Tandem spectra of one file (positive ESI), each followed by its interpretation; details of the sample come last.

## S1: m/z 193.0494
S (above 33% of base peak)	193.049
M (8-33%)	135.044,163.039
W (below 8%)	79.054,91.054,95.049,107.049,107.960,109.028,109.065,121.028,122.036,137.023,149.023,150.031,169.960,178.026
Ion formula C10H9O4+; adduct and structure open. Estimated probability 1.00. Retention 4.7 min.
Fragment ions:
  193.049 C10H9O4+ precursor
  178.026 C9H6O4+•
  163.039 C9H7O3+
  150.031 C8H6O3+•
  149.023 C8H5O3+
  137.023 C7H5O3+
  135.044 C8H7O2+
  122.036 C7H6O2+•
  121.028 C7H5O2+
  109.065 C7H9O+
  109.028 C6H5O2+
  107.049 C7H7O+
  95.049 C6H7O+
  91.054 C7H7+
  79.054 C6H7+

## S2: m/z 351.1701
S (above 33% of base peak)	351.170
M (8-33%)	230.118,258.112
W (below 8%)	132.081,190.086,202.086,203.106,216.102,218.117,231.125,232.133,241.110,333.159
Likely formula C21H22N2O3 ([M+H]+, ion C21H23N2O3+). Estimated probability 0.78. Retention 4.7 min.
Fragment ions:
  351.170 C21H23N2O3+ precursor
  333.159 C21H21N2O2+
  258.112 C15H16NO3+
  232.133 C14H18NO2+
  231.125 C14H17NO2+•
  230.118 C14H16NO2+
  218.117 C13H16NO2+
  216.102 C13H14NO2+
  203.106 C13H15O2+
  202.086 C12H12NO2+
  190.086 C11H12NO2+
  132.081 C9H10N+

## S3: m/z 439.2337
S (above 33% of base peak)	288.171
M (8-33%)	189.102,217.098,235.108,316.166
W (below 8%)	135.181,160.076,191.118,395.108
[M+H]+ of C24H30N4O4: COc1cccc(NC(=O)C(NC(=O)N2CC3CC(C2)c2cccc(=O)n2C3)C(C)C)c1, or an isomer much like it. Class: Lupin alkaloids. Estimated probability 0.92. Retention 4.7 min.
Possible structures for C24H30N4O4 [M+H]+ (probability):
  COc1cccc(NC(=O)C(NC(=O)N2CC3CC(C2)c2cccc(=O)n2C3)C(C)C)c1 (0.06)
  COc1ccc(NC(=O)C(NC(=O)N2CC3CC(C2)c2cccc(=O)n2C3)C(C)C)cc1 (0.04)
  other (0.90)
Fragment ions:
  316.166 C17H22N3O3+
  288.171 C16H22N3O2+
  235.108 C12H15N2O3+
  217.098 C12H13N2O2+
  191.118 C11H15N2O+
  189.102 C11H13N2O+
  160.076 C10H10NO+

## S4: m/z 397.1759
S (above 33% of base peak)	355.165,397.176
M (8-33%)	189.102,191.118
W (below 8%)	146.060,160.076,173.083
Likely formula C22H24N2O5 ([M+H]+, ion C22H25N2O5+). Estimated probability 0.88. Retention 4.9 min.
Possible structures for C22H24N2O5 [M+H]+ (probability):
  COc1cc(C=O)ccc1OCC(=O)N1CCN(c2ccc(C(C)=O)cc2)CC1 (0.10)
  11-Demethoxy-12-hydroxy-3-epi-myrtoidine, CC(=O)N1c2c(O)cccc2C23CCN(C)C2CC2C4=C(COC4=O)OCC2C13 (0.08)
  CCOc1ccc(N(CCC#N)C(=O)COc2ccc(C(C)=O)cc2OC)cc1 (0.04)
  other (0.78)
Fragment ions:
  397.176 C22H25N2O5+ precursor
  355.165 C20H23N2O4+
  191.118 C11H15N2O+
  189.102 C11H13N2O+
  160.076 C10H10NO+
  146.060 C9H8NO+

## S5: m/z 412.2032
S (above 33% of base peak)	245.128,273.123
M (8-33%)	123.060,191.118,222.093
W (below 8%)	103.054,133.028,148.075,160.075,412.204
[M+H]+ of C23H26FN3O3; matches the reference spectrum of O=C(CCC(=O)N1CC2CC(C1)c1cccc(=O)n1C2)NCCc1ccccc1F. Retention 4.9 min.
Fragment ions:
  412.204 C23H27FN3O3+ precursor
  273.123 C15H17N2O3+ (*C(=O)CCC(=O)N1CC2CC(C1)c1cccc(=O)n1C2)
  245.128 C14H17N2O2+ (*CCC(=O)N1CC2CC(C1)c1cccc(=O)n1C2)
  222.093 C12H13FNO2+ (*C(=O)CCC(=O)NCCc1ccccc1F)
  191.118 C11H15N2O+ (*N1CC2CC(C1)c1cccc(=O)n1C2)
  160.075 C10H10NO+
  148.075 C9H10NO+
  123.060 C8H8F+ (*CCc1ccccc1F)
  103.054 C8H7+

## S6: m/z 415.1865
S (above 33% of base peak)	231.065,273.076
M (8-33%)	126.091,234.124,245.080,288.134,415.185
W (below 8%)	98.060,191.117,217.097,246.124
Likely formula C22H26N2O6 ([M+H]+, ion C22H27N2O6+). Class: Coumarins and derivatives. Estimated probability 0.93. Retention 4.9 min.
Fragment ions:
  415.185 C22H27N2O6+ precursor
  273.076 C15H13O5+
  245.080 C14H13O4+
  231.065 C13H11O4+
  217.097 C12H13N2O2+
  191.117 C11H15N2O+
  126.091 C7H12NO+
  98.060 C5H8NO+

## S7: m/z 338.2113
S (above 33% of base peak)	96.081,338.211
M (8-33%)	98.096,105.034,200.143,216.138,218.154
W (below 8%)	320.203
Level 2: lobeline | C22H27NO2 | [M+H]+ | CN1C(CC(=O)c2ccccc2)CCCC1CC(O)c1ccccc1 Stereochemistry is not determined. Retention 5.0 min.
Fragment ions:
  338.211 C22H28NO2+ precursor
  218.154 C14H20NO+
  216.138 C14H18NO+
  200.143 C14H18N+
  105.034 C7H5O+ benzoyl
  98.096 C6H12N+
  96.081 C6H10N+

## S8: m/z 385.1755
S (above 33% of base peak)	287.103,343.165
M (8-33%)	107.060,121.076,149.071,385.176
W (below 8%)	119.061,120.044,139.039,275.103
Likely formula C21H24N2O5 ([M+H]+, ion C21H25N2O5+). Estimated probability 0.71. Retention 5.0 min.
Fragment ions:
  385.176 C21H25N2O5+ precursor
  343.165 C19H23N2O4+
  287.103 C15H15N2O4+
  275.103 C14H15N2O4+
  149.071 C8H9N2O+
  139.039 C7H7O3+
  121.076 C7H9N2+
  120.044 C7H6NO+
  119.061 C7H7N2+
  107.060 C6H7N2+

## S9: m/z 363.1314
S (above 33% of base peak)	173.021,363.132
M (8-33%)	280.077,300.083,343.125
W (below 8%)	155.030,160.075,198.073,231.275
[M+H]+ of C19H17F3N2O2; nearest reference O=C(c1cccc(C(F)(F)F)c1)N1CC2CC(C1)c1cccc(=O)n1C2, or a close isomer. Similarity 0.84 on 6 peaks. Retention 5.1 min.
Fragment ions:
  363.132 C19H18F3N2O2+ precursor
  343.125 C19H17F2N2O2+
  300.083 C17H12F2NO2+
  160.075 C10H10NO+

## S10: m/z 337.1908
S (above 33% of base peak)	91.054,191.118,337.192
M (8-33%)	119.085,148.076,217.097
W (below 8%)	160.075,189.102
Ion formula C21H25N2O2+; adduct and structure open. Estimated probability 1.00. Retention 5.1 min.
Fragment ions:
  337.192 C21H25N2O2+ precursor
  217.097 C12H13N2O2+
  191.118 C11H15N2O+
  189.102 C11H13N2O+
  160.075 C10H10NO+
  148.076 C9H10NO+
  119.085 C9H11+
  91.054 C7H7+

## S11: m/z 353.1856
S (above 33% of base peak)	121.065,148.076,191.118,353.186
[M+H]+ of C21H24N2O3; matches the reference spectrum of COc1ccc(CCC(=O)N2CC3CC(C2)c2cccc(=O)n2C3)cc1. Retention 5.3 min.
Fragment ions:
  353.186 C21H25N2O3+ precursor
  191.118 C11H15N2O+ (*N1CC2CC(C1)c1cccc(=O)n1C2)
  148.076 C9H10NO+
  121.065 C8H9O+ methoxybenzyl

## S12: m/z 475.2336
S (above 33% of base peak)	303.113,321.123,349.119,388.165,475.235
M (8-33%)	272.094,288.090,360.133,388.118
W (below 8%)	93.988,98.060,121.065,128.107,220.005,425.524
[M+H]+ of C27H30N4O4; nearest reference C1COCCN1CCCNC(=O)c1cc2c([nH]c3ccccc32)c(-c2ccc(OC)c(OC)c2)n1, or a close isomer. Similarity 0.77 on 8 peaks. Retention 5.3 min.
Fragment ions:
  475.235 C27H31N4O4+ precursor
  388.165 C23H22N3O3+
  349.119 C20H17N2O4+
  321.123 C19H17N2O3+
  303.113 C19H15N2O2+
  272.094 C18H12N2O+•
  128.107 C7H14NO+

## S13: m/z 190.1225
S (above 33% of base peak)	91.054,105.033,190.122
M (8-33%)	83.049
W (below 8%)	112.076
Ion formula C12H16NO+; adduct and structure open. Estimated probability 1.00. Retention 5.3 min.
Fragment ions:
  190.122 C12H16NO+ precursor
  112.076 C6H10NO+
  105.033 C7H5O+
  91.054 C7H7+
  83.049 C5H7O+

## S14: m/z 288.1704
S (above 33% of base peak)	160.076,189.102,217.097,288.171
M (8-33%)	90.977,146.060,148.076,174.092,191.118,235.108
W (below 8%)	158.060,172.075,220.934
Ion formula C16H22N3O2+; adduct and structure open. Estimated probability 0.99. Retention 5.4 min.
Fragment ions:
  288.171 C16H22N3O2+ precursor
  217.097 C12H13N2O2+
  191.118 C11H15N2O+
  189.102 C11H13N2O+
  174.092 C11H12NO+
  172.075 C11H10NO+
  160.076 C10H10NO+
  158.060 C10H8NO+
  148.076 C9H10NO+
  146.060 C9H8NO+

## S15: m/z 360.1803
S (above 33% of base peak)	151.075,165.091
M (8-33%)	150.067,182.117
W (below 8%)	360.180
N-(3,4-Dimethoxyphenethyl)-2-(3,4-dimethoxyphenyl)acetamide, C20H25NO5, [M+H]+, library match (level 2). SMILES COc1ccc(CCNC(=O)Cc2ccc(OC)c(OC)c2)cc1OC. Retention 5.4 min.
Fragment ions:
  360.180 C20H26NO5+ precursor
  182.117 C10H16NO2+ (*NCCc1ccc(OC)c(OC)c1)
  165.091 C10H13O2+ (*CCc1ccc(OC)c(OC)c1)
  151.075 C9H11O2+ (*Cc1ccc(OC)c(OC)c1)
  150.067 C9H10O2+•

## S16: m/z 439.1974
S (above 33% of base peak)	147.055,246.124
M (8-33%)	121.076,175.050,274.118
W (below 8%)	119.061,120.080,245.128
Level 3: C23H26N4O5 | [M+H]+ | CC(C)C(NC(=O)N1CC(=O)Nc2ccccc21)C(=O)NC(Cc1ccccc1)C(=O)O or isomer. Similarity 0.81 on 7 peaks. Retention 5.4 min.
Fragment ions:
  246.124 C13H16N3O2+
  245.128 C14H17N2O2+
  175.050 C9H7N2O2+
  147.055 C8H7N2O+
  121.076 C7H9N2+
  120.080 C8H10N+
  119.061 C7H7N2+

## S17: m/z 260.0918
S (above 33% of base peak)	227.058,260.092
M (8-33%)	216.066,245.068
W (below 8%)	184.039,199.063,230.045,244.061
C14H13NO4, seen as [M+H]+. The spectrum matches Skimmianine, COc1ccc2c(OC)c3ccoc3nc2c1OC (MSI level 2). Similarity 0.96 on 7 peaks. Retention 5.6 min.
Fragment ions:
  260.092 C14H14NO4+ precursor
  245.068 C13H11NO4+•
  244.061 C13H10NO4+
  230.045 C12H8NO4+
  227.058 C13H9NO3+•
  216.066 C12H10NO3+
  199.063 C12H9NO2+•
  184.039 C11H6NO2+

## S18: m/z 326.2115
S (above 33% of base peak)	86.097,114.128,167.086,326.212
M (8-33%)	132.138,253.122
C21H27NO2, [M+H]+: CCN(CC)CCCOC(=O)C(c1ccccc1)c1ccccc1 or an isomer (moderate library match). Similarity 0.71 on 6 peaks. Retention 5.6 min.
Fragment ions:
  326.212 C21H28NO2+ precursor
  253.122 C17H17O2+
  167.086 C13H11+
  132.138 C7H18NO+
  114.128 C7H16N+

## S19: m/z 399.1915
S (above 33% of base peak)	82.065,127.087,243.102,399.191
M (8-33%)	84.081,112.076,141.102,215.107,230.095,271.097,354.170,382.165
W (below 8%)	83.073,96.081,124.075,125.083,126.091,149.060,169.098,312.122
[M+H]+ of C22H26N2O5; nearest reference O(CC(=O)N1CCC(C(N)=O)CC1)c1ccc2c3c(c(=O)oc2c1C)CCCC3, or a close isomer. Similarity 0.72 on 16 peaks. Retention 5.7 min.
Fragment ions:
  399.191 C22H27N2O5+ precursor
  382.165 C22H24NO5+
  354.170 C21H24NO4+
  271.097 C16H15O4+
  243.102 C15H15O3+
  215.107 C14H15O2+
  169.098 C8H13N2O2+
  149.060 C9H9O2+
  141.102 C7H13N2O+
  127.087 C6H11N2O+
  126.091 C7H12NO+
  124.075 C7H10NO+
  112.076 C6H10NO+
  96.081 C6H10N+

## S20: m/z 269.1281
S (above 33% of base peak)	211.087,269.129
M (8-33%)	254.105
Likely formula C16H16N2O2 ([M+H]+, ion C16H17N2O2+). Estimated probability 0.95. Retention 5.7 min.
Fragment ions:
  269.129 C16H17N2O2+ precursor
  254.105 C15H14N2O2+•
  211.087 C13H11N2O+

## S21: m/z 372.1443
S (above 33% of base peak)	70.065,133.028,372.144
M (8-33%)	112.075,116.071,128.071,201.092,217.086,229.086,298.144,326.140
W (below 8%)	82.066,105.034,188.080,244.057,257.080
Likely formula C20H21NO6 ([M+H]+, ion C20H22NO6+). Estimated probability 0.80. Retention 5.7 min.
Possible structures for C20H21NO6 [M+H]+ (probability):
  O=C(O)C1CCCN1C(=O)COc1ccc2c3c(c(=O)oc2c1)CCCC3 (0.29)
  Cc1c(OCC(=O)N2CCCC2C(=O)O)ccc2c3c(c(=O)oc12)CCC3 (0.06)
  other (0.65)
Fragment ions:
  372.144 C20H22NO6+ precursor
  298.144 C18H20NO3+
  257.080 C15H13O4+
  229.086 C14H13O3+
  217.086 C13H13O3+
  201.092 C13H13O2+
  133.028 C8H5O2+
  128.071 C6H10NO2+
  116.071 C5H10NO2+
  112.075 C6H10NO+
  105.034 C7H5O+
  82.066 C5H8N+
  70.065 C4H8N+

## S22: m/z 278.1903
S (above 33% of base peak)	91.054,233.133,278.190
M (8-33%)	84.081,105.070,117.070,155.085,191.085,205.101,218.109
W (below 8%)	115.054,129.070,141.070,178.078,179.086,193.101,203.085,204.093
Putatively Amitriptyline (C20H23N, [M+H]+): c1cccc2c1CCc1ccccc1C2=CCCN(C)C Regioisomers cannot be ruled out by MS2. Retention 5.8 min.
Fragment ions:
  278.190 C20H24N+ precursor
  233.133 C18H17+
  218.109 C17H14+•
  205.101 C16H13+ (*C=C1c2ccccc2CCc2ccccc21)
  193.101 C15H13+
  191.085 C15H11+
  179.086 C14H11+
  178.078 C14H10+•
  155.085 C12H11+
  141.070 C11H9+
  129.070 C10H9+
  117.070 C9H9+
  115.054 C9H7+
  105.070 C8H9+
  91.054 C7H7+ benzyl/tropylium
  84.081 C5H10N+

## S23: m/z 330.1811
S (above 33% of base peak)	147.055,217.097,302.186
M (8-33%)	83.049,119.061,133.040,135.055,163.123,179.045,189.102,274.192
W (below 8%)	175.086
Best ion formula, uncertain: C18H24N3O3+. Estimated probability 0.60. Retention 5.8 min.
Possible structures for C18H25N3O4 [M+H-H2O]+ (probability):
  CCC(C)C(NC(=O)N1c2ccccc2NC(=O)C1C(C)C)C(=O)O (0.18)
  CC(C)CC(NC(=O)N1c2ccccc2NC(=O)C1C(C)C)C(=O)O (0.05)
  other (0.77)
Fragment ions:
  302.186 C17H24N3O2+
  274.192 C16H24N3O+
  217.097 C12H13N2O2+
  189.102 C11H13N2O+
  179.045 C8H7N2O3+
  175.086 C10H11N2O+
  163.123 C10H15N2+
  147.055 C8H7N2O+
  135.055 C7H7N2O+
  133.040 C7H5N2O+
  119.061 C7H7N2+
  83.049 C5H7O+

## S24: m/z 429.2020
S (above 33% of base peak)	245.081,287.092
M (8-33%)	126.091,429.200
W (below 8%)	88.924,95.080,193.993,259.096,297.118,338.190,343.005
Likely formula C23H28N2O6 ([M+H]+, ion C23H29N2O6+). Estimated probability 0.97. Retention 5.8 min.
Fragment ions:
  429.200 C23H29N2O6+ precursor
  287.092 C16H15O5+
  259.096 C15H15O4+
  245.081 C14H13O4+
  126.091 C7H12NO+

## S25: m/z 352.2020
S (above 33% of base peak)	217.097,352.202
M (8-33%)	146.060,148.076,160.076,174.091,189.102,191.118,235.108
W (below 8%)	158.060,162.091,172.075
C21H25N3O2, [M+H]+: CC(C)c1ccc(NC(=O)N2CC3CC(C2)c2cccc(=O)n2C3)cc1 or an isomer (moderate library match). Retention 5.9 min.
Fragment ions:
  352.202 C21H26N3O2+ precursor
  217.097 C12H13N2O2+
  191.118 C11H15N2O+
  189.102 C11H13N2O+
  174.091 C11H12NO+
  172.075 C11H10NO+
  162.091 C10H12NO+
  160.076 C10H10NO+
  158.060 C10H8NO+
  148.076 C9H10NO+
  146.060 C9H8NO+

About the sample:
Acquired on: Q Exactive
Study design: A mixture of natural products from the NIH collection was analysed by LC-MS on a Q Exactive.
Preparation in this study: Natural products mixture analysed on a Q Exactive with a 10 cm C18 column.
Sample metadata: method: Q Exactive, C18 column 10 cm; material: NIH natural products mixture
Project: NIH NP mixture UV
MassIVE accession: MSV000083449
